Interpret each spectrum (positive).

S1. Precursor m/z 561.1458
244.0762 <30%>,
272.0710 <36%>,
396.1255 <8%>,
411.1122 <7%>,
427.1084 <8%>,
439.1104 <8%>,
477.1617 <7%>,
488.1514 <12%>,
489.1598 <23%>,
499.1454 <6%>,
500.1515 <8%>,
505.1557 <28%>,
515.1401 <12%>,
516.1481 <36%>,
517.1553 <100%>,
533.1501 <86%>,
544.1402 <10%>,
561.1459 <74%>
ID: Fragment formulas: 533.1501 C22H20F3N8O5+, 517.1553 C22H20F3N8O4+, 505.1557 C21H20F3N8O4+. Formula only (level 4): ion C23H20F3N8O6+; adduct uncertain. Observed at 9.1 min.

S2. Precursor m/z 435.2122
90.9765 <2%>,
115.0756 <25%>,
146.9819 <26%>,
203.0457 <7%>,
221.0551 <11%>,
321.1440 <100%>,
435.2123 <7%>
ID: C18H37NaO8P+; most likely C18H37O8P as [M+Na]+. No structure assigned. Class: Organic phosphoric acids and derivatives. Observed at 9.1 min.
Chance of each structure for C18H37O8P [M+Na]+: bis(2-butoxyethyl) 2-(4-oxobutoxy)ethyl phosphate, CCCCOCCOP(=O)(OCCOCCCC)OCCOCCCC=O (0.11); CCCCOCCOP(=O)(OCCOCCCC)OCCOC(=O)CCC (in silico) (0.08); CCCCOCCOP(=O)(OCCOCCCC)OCCOC(=O)C(C)C (in silico) (0.03); not listed (0.78)

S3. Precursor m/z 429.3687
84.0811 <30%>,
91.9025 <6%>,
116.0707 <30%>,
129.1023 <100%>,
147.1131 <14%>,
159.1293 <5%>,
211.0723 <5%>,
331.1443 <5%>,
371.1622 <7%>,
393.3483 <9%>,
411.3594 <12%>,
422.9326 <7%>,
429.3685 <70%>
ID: Fragments: 147.1131 C6H15N2O2+, 129.1023 C6H13N2O+, 116.0707 C5H10NO2+, 84.0811 C5H10N+. C24H49N2O4+; most likely C24H48N2O4 as [M+H]+. No structure assigned. Class: Carboxylic acids and derivatives. Observed at 9.2 min.
Chance of each structure for C24H48N2O4 [M+H]+: CCCCCCCCCCCCCCCC(O)CC(=O)NC(CCCCN)C(=O)O (in silico) (0.17); CCCCCCCCCCCCCCCCC(O)CC(=O)NC(CCCN)C(=O)O (in silico) (0.04); not listed (0.79)

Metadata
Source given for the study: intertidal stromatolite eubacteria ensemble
MS platform: Q Exactive
Preparation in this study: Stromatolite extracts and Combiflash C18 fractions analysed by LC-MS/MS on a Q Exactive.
Study design: Stromatolite samples from an intertidal pool were profiled by LC-MS/MS for natural products. Four subsamples (flags) were extracted, and one bulk extract was separated into C18 flash chromatography fractions.
Flag: 3
Material: stromatolite
Setting: intertidal pool
Study: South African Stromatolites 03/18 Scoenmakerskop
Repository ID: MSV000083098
